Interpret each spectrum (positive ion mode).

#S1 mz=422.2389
# Large (over 40%)
187.0966 [C9H15O4+]
# Medium (10 to 40%)
101.0598 [C5H9O2+],111.0441 [C6H7O2+],129.0546,147.0652 [C6H11O4+],201.1122 [C10H17O4+],387.2020 [C19H31O8+ (loss of H2O + NH3)]
# Small (up to 10%)
83.0493 [C5H7O+],169.0861 [C9H13O3+],173.0811,183.1018 [C10H15O3+],205.1071,241.1434 [C13H21O4+],259.1541 [C13H23O5+]
ID: C19H36NO9+; most likely C19H32O9 as [M+NH4]+. No structure assigned. Eluted at 428 s.

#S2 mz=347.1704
# Large (over 40%)
101.0598 [C5H9O2+],111.0441 [C6H7O2+],129.0547,147.0653 [C6H11O4+],201.1122 [C10H17O4+]
# Medium (10 to 40%)
183.1018 [C10H15O3+]
# Small (up to 10%)
81.0701,83.0493 [C5H7O+],93.0700,95.0856,107.0855,109.0649,123.0804,283.1694,329.1735
ID: C16H27O8+; most likely C16H26O8 as [M+H]+. No structure assigned. Eluted at 428 s.
Candidates for C16H26O8 [M+H]+, with the chance of each: 6-[4-(5-carboxypentanoyloxy)butoxy]-6-oxohexanoic acid, O=C(O)CCCCC(=O)OCCCCOC(=O)CCCCC(=O)O, p=0.42 | 6-[3-(5-carboxypentanoyloxy)butoxy]-6-oxohexanoic acid, CC(CCOC(=O)CCCCC(=O)O)OC(=O)CCCCC(=O)O, p=0.15 | CC(COC(=O)CCCCC(=O)O)COC(=O)CCCCC(=O)O, p=0.05 | other, p=0.38

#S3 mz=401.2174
# Large (over 40%)
111.0441 [C6H7O2+],129.0546,147.0653 [C6H11O4+],201.1122 [C10H17O4+]
# Medium (10 to 40%)
83.0493 [C5H7O+],101.0598 [C5H9O2+],183.1017 [C10H15O3+]
# Small (up to 10%)
81.0701,93.0700,107.0855,109.0649,127.0755,133.1012,255.1584 [C14H23O4+],292.1985,311.1485,329.1594,401.2178 [C20H33O8+ (precursor)]
ID: Composition C20H33O8+; not identified further. Eluted at 429 s.

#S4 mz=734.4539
# Large (over 40%)
89.0598 [C4H9O2+],99.0441 [C5H7O2+]
# Medium (10 to 40%)
87.0442 [C4H7O2+],117.0547 [C5H9O3+],133.0860 [C6H13O3+]
# Small (up to 10%)
81.0701 [C6H9+],99.0805 [C6H11O+],113.0962,131.0704,143.1068,161.0811,177.1122 [C8H17O4+],187.1332
ID: C33H68NO16+; most likely C33H64O16 as [M+NH4]+. No structure assigned. Eluted at 429 s.

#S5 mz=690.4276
# Large (over 40%)
99.0441 [C5H7O2+]
# Medium (10 to 40%)
89.0598 [C4H9O2+],117.0547 [C5H9O3+],133.0860 [C6H13O3+]
# Small (up to 10%)
87.0442 [C4H7O2+],99.0805,161.0810 [C7H13O4+],177.1125
ID: C31H64NO15+; most likely C31H60O15 as [M+NH4]+. No structure assigned. Eluted at 430 s.
Candidates for C31H60O15 [M+NH4]+, with the chance of each: C#CCOCCOCCOCCOCCOCCOCCOCCOCCOCCOCCOCCOCCOCCOCCO, p=0.19 | C=CC(=O)OCCOCCOCCOCCOCCOCCOCCOCCOCCOCCOCCOCCOCCOCC, p=0.06 | other, p=0.75

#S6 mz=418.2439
# Large (over 40%)
111.0441 [C6H7O2+],129.0546,201.1121 [C10H17O4+]
# Medium (10 to 40%)
101.0597 [C5H9O2+],147.0652 [C6H11O4+],183.1016 [C10H15O3+],329.1595,401.2173 [C20H33O8+ (loss of NH3)]
# Small (up to 10%)
83.0493 [C5H7O+],255.1591 [C14H23O4+],311.1490
ID: Level 3: C20H32O8 | [M+NH4]+ | (AA-BD)2 cylic or isomer | O=C1CCCCC(=O)OCCCCOC(=O)CCCCC(=O)OCCCCO1. Eluted at 431 s.

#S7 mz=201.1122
# Large (over 40%)
101.0598 [C5H9O2+],111.0441 [C6H7O2+ (loss of C4H10O2)],129.0546
# Medium (10 to 40%)
83.0493 [C5H7O+],147.0652 [C6H11O4+ (loss of C4H6)]
# Small (up to 10%)
77.0058,81.0701,83.0857,95.0856 [C7H11+],109.1012,151.1483,183.1017 [C10H15O3+ (loss of H2O)]
ID: Composition C10H17O4+; not identified further. May be an in-source fragment. Eluted at 432 s.

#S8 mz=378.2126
# Large (over 40%)
111.0441 [C6H7O2+],129.0547,147.0653 [C6H11O4+],215.1281 [C11H19O4+]
# Medium (10 to 40%)
101.0598 [C5H9O2+],143.0704 [C7H11O3+],161.0810 [C7H13O4+],197.1173 [C11H17O3+],201.1122 [C10H17O4+]
# Small (up to 10%)
83.0493 [C5H7O+],87.0806,115.0754 [C6H11O2+],125.0599 [C7H9O2+],179.1067 [C11H15O2+],183.1016,315.1588,343.1532,361.1619
ID: C17H32NO8+; most likely C17H28O8 as [M+NH4]+. No structure assigned. Likely class: Carboxylic acids and derivatives. Eluted at 433 s.
Candidates for C17H28O8 [M+NH4]+, with the chance of each: CC(C)(COC(=O)CCCCC(=O)O)COC(=O)CCCCC(=O)O, p=0.30 | 6-[5-(5-carboxypentanoyloxy)pentoxy]-6-oxohexanoic acid, O=C(O)CCCCC(=O)OCCCCCOC(=O)CCCCC(=O)O, p=0.10 | 6-[3-(5-carboxypentanoyloxy)pentoxy]-6-oxohexanoic acid, CCC(CCOC(=O)CCCCC(=O)O)OC(=O)CCCCC(=O)O, p=0.07 | 6-[4-(5-carboxypentanoyloxy)pentoxy]-6-oxohexanoic acid, CC(CCCOC(=O)CCCCC(=O)O)OC(=O)CCCCC(=O)O, p=0.04 | other, p=0.49

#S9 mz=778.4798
# Large (over 40%)
89.0598 [C4H9O2+],99.0441 [C5H7O2+]
# Medium (10 to 40%)
87.0442 [C4H7O2+],117.0547 [C5H9O3+],133.0860 [C6H13O3+]
# Small (up to 10%)
81.0701,99.0805 [C6H11O+],113.0960,131.0704,143.1068,161.0811,177.1122 [C8H17O4+]
ID: C35H72NO17+; most likely C35H68O17 as [M+NH4]+. No structure assigned. Eluted at 433 s.
Candidates for C35H68O17 [M+NH4]+, with the chance of each: C#CCOCCOCCOCCOCCOCCOCCOCCOCCOCCOCCOCCOCCOCCOCCOCCOCCO, p=0.16 | other, p=0.84

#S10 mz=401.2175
# Large (over 40%)
111.0441 [C6H7O2+],129.0547,147.0653 [C6H11O4+],201.1122 [C10H17O4+]
# Medium (10 to 40%)
83.0493 [C5H7O+],101.0598 [C5H9O2+],183.1017 [C10H15O3+]
# Small (up to 10%)
81.0701 [C6H9+],93.0700,107.0856,109.0650 [C7H9O+],145.1013,255.1580,273.1860 [C18H25O2+],291.1966,329.1604,365.2344,401.2184 [C20H33O8+ (precursor)]
ID: Composition C20H33O8+; not identified further. Likely class: Carboxylic acids and derivatives. Eluted at 435 s.

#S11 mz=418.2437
# Large (over 40%)
111.0441 [C6H7O2+],129.0546,201.1121 [C10H17O4+]
# Medium (10 to 40%)
101.0597 [C5H9O2+],147.0652 [C6H11O4+],183.1016 [C10H15O3+],329.1595,401.2172 [C20H33O8+ (loss of NH3)]
# Small (up to 10%)
83.0492 [C5H7O+],145.0496,146.0529,255.1590 [C14H23O4+],311.1489
ID: C20H32O8, [M+NH4]+: (AA-BD)2 cylic or an isomer (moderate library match). O=C1CCCCC(=O)OCCCCOC(=O)CCCCC(=O)OCCCCO1. Eluted at 437 s.

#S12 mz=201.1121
# Large (over 40%)
101.0597 [C5H9O2+],111.0441 [C6H7O2+ (loss of C4H10O2)],129.0546
# Medium (10 to 40%)
83.0493 [C5H7O+],147.0652 [C6H11O4+ (loss of C4H6)]
# Small (up to 10%)
77.0058,81.0701,83.0857,95.0855 [C7H11+],109.1012,151.1482,183.1018 [C10H15O3+ (loss of H2O)]
ID: Composition C10H17O4+; not identified further. May be an in-source fragment. Eluted at 439 s.

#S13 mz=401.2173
# Large (over 40%)
111.0441 [C6H7O2+],129.0546,201.1122 [C10H17O4+]
# Medium (10 to 40%)
83.0493 [C5H7O+],101.0598 [C5H9O2+],147.0652 [C6H11O4+],183.1017 [C10H15O3+]
# Small (up to 10%)
119.0856,255.1586 [C14H23O4+],291.1963,311.1477,329.1593,401.2156 [C20H33O8+ (precursor)]
ID: Composition C20H33O8+; not identified further. Likely class: Carboxylic acids and derivatives. Eluted at 441 s.

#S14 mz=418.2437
# Large (over 40%)
111.0441 [C6H7O2+],129.0546,201.1121 [C10H17O4+]
# Medium (10 to 40%)
101.0598 [C5H9O2+],147.0652 [C6H11O4+],183.1016 [C10H15O3+],329.1595,401.2172 [C20H33O8+ (loss of NH3)]
# Small (up to 10%)
83.0492 [C5H7O+],255.1591 [C14H23O4+],311.1491
ID: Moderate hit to (AA-BD)2 cylic, O=C1CCCCC(=O)OCCCCOC(=O)CCCCC(=O)OCCCCO1; C20H32O8 as [M+NH4]+. The formula is firmer than the structure. Eluted at 443 s.

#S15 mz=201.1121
# Large (over 40%)
101.0598 [C5H9O2+],111.0441 [C6H7O2+ (loss of C4H10O2)],129.0546
# Medium (10 to 40%)
83.0493 [C5H7O+],147.0652 [C6H11O4+ (loss of C4H6)]
# Small (up to 10%)
77.0058,81.0701 [C6H9+],83.0857,95.0856 [C7H11+],109.1013,151.1482,183.1018 [C10H15O3+ (loss of H2O)],201.1122 [C10H17O4+ (precursor)]
ID: Composition C10H17O4+; not identified further. May be an in-source fragment. Eluted at 444 s.

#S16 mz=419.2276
# Large (over 40%)
101.0597 [C5H9O2+],111.0440 [C6H7O2+],129.0546,201.1120 [C10H17O4+]
# Medium (10 to 40%)
147.0651 [C6H11O4+],183.1015 [C10H15O3+]
# Small (up to 10%)
83.0492 [C5H7O+],311.1490,329.1593 [C16H25O7+ (loss of C4H10O2)]
ID: Tentative: (AA-BD)2 linear (C20H34O9, [M+H]+), O=C(O)CCCCC(=O)OCCCCOC(=O)CCCCC(=O)OCCCCO, or a close isomer. Eluted at 446 s.

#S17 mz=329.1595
# Large (over 40%)
101.0597 [C5H9O2+],111.0440 [C6H7O2+],129.0546,147.0651 [C6H11O4+],201.1121 [C10H17O4+]
# Medium (10 to 40%)
83.0492 [C5H7O+],183.1015 [C10H15O3+]
ID: Composition C16H25O7+; not identified further. Eluted at 446 s.

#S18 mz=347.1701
# Large (over 40%)
101.0598 [C5H9O2+],111.0441 [C6H7O2+],129.0546,201.1122 [C10H17O4+]
# Medium (10 to 40%)
147.0652 [C6H11O4+],183.1016 [C10H15O3+]
# Small (up to 10%)
83.0493 [C5H7O+]
ID: C16H27O8+; most likely C16H26O8 as [M+H]+. No structure assigned. Eluted at 446 s.
Candidates for C16H26O8 [M+H]+, with the chance of each: 6-[4-(5-carboxypentanoyloxy)butoxy]-6-oxohexanoic acid, O=C(O)CCCCC(=O)OCCCCOC(=O)CCCCC(=O)O, p=0.42 | 6-[3-(5-carboxypentanoyloxy)butoxy]-6-oxohexanoic acid, CC(CCOC(=O)CCCCC(=O)O)OC(=O)CCCCC(=O)O, p=0.15 | CC(COC(=O)CCCCC(=O)O)COC(=O)CCCCC(=O)O, p=0.05 | other, p=0.38

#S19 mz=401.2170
# Large (over 40%)
101.0598 [C5H9O2+],111.0441 [C6H7O2+],129.0546,201.1122 [C10H17O4+]
# Medium (10 to 40%)
83.0493 [C5H7O+],147.0652 [C6H11O4+],183.1016 [C10H15O3+]
# Small (up to 10%)
255.1591 [C14H23O4+],311.1490,329.1600,401.2174 [C20H33O8+ (precursor)]
ID: Composition C20H33O8+; not identified further. Likely class: Carboxylic acids and derivatives. Eluted at 447 s.

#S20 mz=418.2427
# Large (over 40%)
111.0441 [C6H7O2+],129.0546,201.1121 [C10H17O4+]
# Medium (10 to 40%)
101.0597 [C5H9O2+],147.0652 [C6H11O4+],183.1016 [C10H15O3+],401.2172 [C20H33O8+ (loss of NH3)]
# Small (up to 10%)
83.0493 [C5H7O+],255.1592 [C14H23O4+],311.1490,329.1595
ID: Formula C20H32O8, ion [M+NH4]+. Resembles (AA-BD)2 cylic (O=C1CCCCC(=O)OCCCCOC(=O)CCCCC(=O)OCCCCO1) but not peak for peak; possibly an isomer. Eluted at 447 s.

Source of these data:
Source given for the study: environmental samples
Instrument: Q Exactive
Study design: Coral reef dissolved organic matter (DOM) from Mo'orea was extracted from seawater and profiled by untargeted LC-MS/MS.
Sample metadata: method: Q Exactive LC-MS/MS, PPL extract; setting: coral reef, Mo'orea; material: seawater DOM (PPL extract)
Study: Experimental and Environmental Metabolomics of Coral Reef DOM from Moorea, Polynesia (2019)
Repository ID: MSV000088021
